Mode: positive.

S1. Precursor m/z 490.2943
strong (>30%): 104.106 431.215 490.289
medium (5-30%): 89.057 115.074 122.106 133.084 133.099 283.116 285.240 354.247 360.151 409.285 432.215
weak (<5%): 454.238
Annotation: [M+Na]+ of LPC 14:0, C22H46NO7P. Observed at 3.2 min.

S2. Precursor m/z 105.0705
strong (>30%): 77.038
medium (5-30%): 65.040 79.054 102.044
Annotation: Composition C8H9+; not identified further. Observed at 3.0 min.

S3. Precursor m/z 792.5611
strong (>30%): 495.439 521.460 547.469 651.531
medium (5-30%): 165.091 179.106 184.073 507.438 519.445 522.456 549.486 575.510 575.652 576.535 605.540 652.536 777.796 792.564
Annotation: [M+H]+ of PE 40:6, C45H78NO8P (rule-based lipid annotation). Observed at 7.6 min.

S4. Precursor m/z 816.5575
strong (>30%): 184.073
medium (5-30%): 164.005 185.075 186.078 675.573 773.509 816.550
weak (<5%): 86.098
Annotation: Composition C47H79NO8P+; not identified further. Likely class: Glycerophospholipids. Observed at 6.8 min.

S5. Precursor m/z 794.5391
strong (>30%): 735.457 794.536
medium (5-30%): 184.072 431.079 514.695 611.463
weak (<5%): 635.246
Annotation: No annotation. Observed at 5.2 min.

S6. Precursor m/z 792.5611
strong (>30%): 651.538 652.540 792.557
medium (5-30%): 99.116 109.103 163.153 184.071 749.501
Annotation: Composition C45H79NO8P+; not identified further. Likely class: Glycerophospholipids. Observed at 7.3 min.

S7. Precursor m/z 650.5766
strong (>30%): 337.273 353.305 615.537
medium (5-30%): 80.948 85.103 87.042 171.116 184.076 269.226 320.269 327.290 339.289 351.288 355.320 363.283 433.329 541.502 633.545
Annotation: DG 18:2_19:1, C40H72O5, [M+NH4]+; diacylglycerol by its class-specific fragments. Observed at 6.9 min.

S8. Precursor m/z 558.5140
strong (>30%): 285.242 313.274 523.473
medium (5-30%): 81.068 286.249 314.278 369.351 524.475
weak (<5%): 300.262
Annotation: Lipid: DG 14:0_16:0 (C33H64O5, [M+NH4]+). The spectrum gives chain length, not branching or attachment site. Observed at 6.7 min.

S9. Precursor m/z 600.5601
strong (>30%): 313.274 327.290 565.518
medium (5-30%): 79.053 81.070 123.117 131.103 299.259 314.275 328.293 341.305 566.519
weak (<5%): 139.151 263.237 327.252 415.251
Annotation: diacylglycerol; DG 33:0; C36H70O5; [M+NH4]+. Sum composition; the individual chains are not resolved. Observed at 7.1 min.

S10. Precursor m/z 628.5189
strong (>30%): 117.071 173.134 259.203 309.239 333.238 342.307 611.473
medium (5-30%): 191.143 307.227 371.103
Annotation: No confident match or formula. Observed at 6.1 min.

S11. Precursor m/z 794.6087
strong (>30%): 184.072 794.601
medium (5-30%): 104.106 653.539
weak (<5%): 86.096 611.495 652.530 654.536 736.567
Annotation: ether phosphatidylcholine; PC O-38:5; C46H84NO7P; [M+H]+. Observed at 6.5 min.

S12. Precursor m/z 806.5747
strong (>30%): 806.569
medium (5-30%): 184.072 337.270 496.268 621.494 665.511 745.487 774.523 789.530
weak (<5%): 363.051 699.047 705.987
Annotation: Lipid: PC 38:6 (C46H80NO8P, [M+H]+). Sum composition; the individual chains are not resolved. Observed at 5.4 min.

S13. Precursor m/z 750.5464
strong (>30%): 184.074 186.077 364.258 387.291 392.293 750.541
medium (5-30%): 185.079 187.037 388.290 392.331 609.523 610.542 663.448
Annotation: Composition C43H77NO7P+; not identified further. Likely class: Glycerophospholipids. Observed at 6.6 min.

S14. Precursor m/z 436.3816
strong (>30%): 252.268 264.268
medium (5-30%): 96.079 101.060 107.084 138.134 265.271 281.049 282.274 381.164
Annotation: Composition C27H50NO3+; not identified further. Observed at 4.0 min.

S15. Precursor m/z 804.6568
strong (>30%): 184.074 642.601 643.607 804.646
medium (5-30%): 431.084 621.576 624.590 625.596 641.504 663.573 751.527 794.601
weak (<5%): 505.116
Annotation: phosphatidylcholine; PC 37:0; C45H90NO8P; [M+H]+. Sum composition; the individual chains are not resolved. Observed at 6.8 min.

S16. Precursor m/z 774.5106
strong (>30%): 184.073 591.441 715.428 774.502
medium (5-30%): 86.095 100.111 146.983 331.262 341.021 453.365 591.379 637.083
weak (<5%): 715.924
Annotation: Composition C42H74NNaO8P+; not identified further. Likely class: Glycerophospholipids. Observed at 5.7 min.

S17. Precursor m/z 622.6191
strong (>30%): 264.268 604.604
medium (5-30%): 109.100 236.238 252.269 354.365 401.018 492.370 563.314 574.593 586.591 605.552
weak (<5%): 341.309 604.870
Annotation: C40H80NO3+; most likely C40H79NO3 as [M+H]+. No structure assigned. Likely class: Sphingolipids. Observed at 7.2 min.

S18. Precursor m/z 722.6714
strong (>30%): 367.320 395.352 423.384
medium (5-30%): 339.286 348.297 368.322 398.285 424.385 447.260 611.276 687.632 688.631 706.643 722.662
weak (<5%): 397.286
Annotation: diacylglycerol; DG 42:2; C45H84O5; [M+NH4]+. Sum composition; the individual chains are not resolved. Observed at 7.5 min.

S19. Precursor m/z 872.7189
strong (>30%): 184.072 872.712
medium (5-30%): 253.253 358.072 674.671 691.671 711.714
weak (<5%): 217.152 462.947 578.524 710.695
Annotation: [M+H]+ of PC 42:1, C50H98NO8P (rule-based lipid annotation). Only the total of carbons and double bonds is known. Observed at 7.4 min.

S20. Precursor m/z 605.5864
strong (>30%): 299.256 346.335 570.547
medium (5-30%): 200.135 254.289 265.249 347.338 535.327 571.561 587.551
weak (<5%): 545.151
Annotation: No annotation. Observed at 6.9 min.

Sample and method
Mass spectrometer: 6560 Q-TOF LC/MS
Study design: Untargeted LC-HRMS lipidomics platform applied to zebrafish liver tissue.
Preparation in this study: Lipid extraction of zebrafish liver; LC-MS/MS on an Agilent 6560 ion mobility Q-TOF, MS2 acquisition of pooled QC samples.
Run type: pooled QC
Data set: Lipidomics of zebrafish liver tissues
Keywords: lipidomics
